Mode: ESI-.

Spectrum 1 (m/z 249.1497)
#1 59.014 (106) = C2H3O2- (loss of C13H18O)
#2 69.035 (362) = C4H5O- (loss of C11H16O2)
#3 95.050 (55) = C6H7O- (loss of C9H14O2)
#4 187.149 (56) = C14H19- (loss of CH2O3)
#5 193.124 (65) = C12H17O2- (loss of C3H4O)
#6 205.124 (107) = C13H17O2- (loss of C2H4O)
#7 205.160 (107) = C14H21O- (loss of CO2)
#8 221.155 (196) = C14H21O2- (loss of CO)
#9 231.139 (322) = C15H19O2- (loss of H2O)
#10 249.150 (999) = C15H21O3- precursor
Assignment: The ion is C15H21O3-. Likely class: Fatty Acyls. Energy setting: 27.5.

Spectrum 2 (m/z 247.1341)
#1 101.061 (48) = C5H9O2- (loss of C10H10O)
#2 107.050 (161) = C7H7O- (loss of C8H12O2)
#3 120.058 (59)
#4 127.077 (208) = C7H11O2- (loss of C8H8O)
#5 133.066 (85) = C9H9O- (loss of C6H10O2)
#6 135.082 (276) = C9H11O- (loss of C6H8O2)
#7 201.128 (60) = C14H17O- (loss of CH2O2)
#8 219.139 (999) = C14H19O2- (loss of CO)
#9 229.124 (51) = C15H17O2- (loss of H2O)
#10 247.134 (375) = C15H19O3- precursor
Assignment: The ion is C15H19O3-. Energy setting: 27.5.

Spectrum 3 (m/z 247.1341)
#1 149.061 (34) = C9H9O2- (loss of C6H10O)
#2 188.048 (25)
#3 188.085 (34) = C12H12O2-•
#4 189.092 (56) = C12H13O2- (loss of C3H6O)
#5 203.108 (66) = C13H15O2- (loss of C2H4O)
#6 217.087 (289) = C13H13O3- (loss of C2H6)
#7 229.124 (105) = C15H17O2- (loss of H2O)
#8 231.103 (62) = C14H15O3- (loss of CH4)
#9 232.110 (322) = C14H16O3-•
#10 247.134 (999) = C15H19O3- precursor
Assignment: The ion is C15H19O3-. Energy setting: 27.5.

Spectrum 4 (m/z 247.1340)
#1 149.061 (45) = C9H9O2- (loss of C6H10O)
#2 188.085 (34) = C12H12O2-•
#3 189.092 (50) = C12H13O2- (loss of C3H6O)
#4 203.108 (55) = C13H15O2- (loss of C2H4O)
#5 217.087 (271) = C13H13O3- (loss of C2H6)
#6 218.095 (58) = C13H14O3-•
#7 229.123 (98) = C15H17O2- (loss of H2O)
#8 231.103 (61) = C14H15O3- (loss of CH4)
#9 232.111 (300) = C14H16O3-•
#10 247.134 (999) = C15H19O3- precursor
Assignment: The ion is C15H19O3-. Energy setting: 27.5.

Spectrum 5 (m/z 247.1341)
#1 149.061 (50) = C9H9O2- (loss of C6H10O)
#2 188.048 (36)
#3 189.092 (57) = C12H13O2- (loss of C3H6O)
#4 203.108 (66) = C13H15O2- (loss of C2H4O)
#5 217.087 (308) = C13H13O3- (loss of C2H6)
#6 218.094 (68) = C13H14O3-•
#7 229.124 (96) = C15H17O2- (loss of H2O)
#8 231.103 (69) = C14H15O3- (loss of CH4)
#9 232.111 (346) = C14H16O3-•
#10 247.134 (999) = C15H19O3- precursor
Assignment: The ion is C15H19O3-. Energy setting: 27.5.

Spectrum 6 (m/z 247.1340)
#1 117.035 (297) = C8H5O- (loss of C7H14O2)
#2 118.043 (90) = C8H6O-•
#3 119.050 (239) = C8H7O- (loss of C7H12O2)
#4 121.030 (92) = C7H5O2- (loss of C8H14O)
#5 123.045 (28) = C7H7O2- (loss of C8H12O)
#6 133.030 (27) = C8H5O2- (loss of C7H14O)
#7 145.030 (566) = C9H5O2- (loss of C6H14O)
#8 162.032 (25)
#9 163.040 (96) = C9H7O3- (loss of C6H12)
#10 247.134 (999) = C15H19O3- precursor
Assignment: The ion is C15H19O3-. Likely class: Cinnamic acids and derivatives. Energy setting: 27.5.

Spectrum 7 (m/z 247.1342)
#1 149.061 (33) = C9H9O2- (loss of C6H10O)
#2 188.048 (29)
#3 188.084 (41) = C12H12O2-•
#4 189.092 (60) = C12H13O2- (loss of C3H6O)
#5 203.108 (63) = C13H15O2- (loss of C2H4O)
#6 217.087 (306) = C13H13O3- (loss of C2H6)
#7 229.123 (95) = C15H17O2- (loss of H2O)
#8 231.103 (56) = C14H15O3- (loss of CH4)
#9 232.110 (315) = C14H16O3-•
#10 247.134 (999) = C15H19O3- precursor
Assignment: The ion is C15H19O3-. Energy setting: 27.5.

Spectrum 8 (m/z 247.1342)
#1 99.082 (47) = C6H11O- (loss of C9H8O2)
#2 101.061 (63) = C5H9O2- (loss of C10H10O)
#3 107.050 (153) = C7H7O- (loss of C8H12O2)
#4 120.058 (46)
#5 127.077 (195) = C7H11O2- (loss of C8H8O)
#6 133.066 (87) = C9H9O- (loss of C6H10O2)
#7 135.082 (283) = C9H11O- (loss of C6H8O2)
#8 201.128 (47) = C14H17O- (loss of CH2O2)
#9 219.139 (999) = C14H19O2- (loss of CO)
#10 247.134 (336) = C15H19O3- precursor
Assignment: The ion is C15H19O3-. Energy setting: 27.5.

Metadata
Source given for the study: Leonurus japonicus
Mass spectrometer: Q Exactive
Study: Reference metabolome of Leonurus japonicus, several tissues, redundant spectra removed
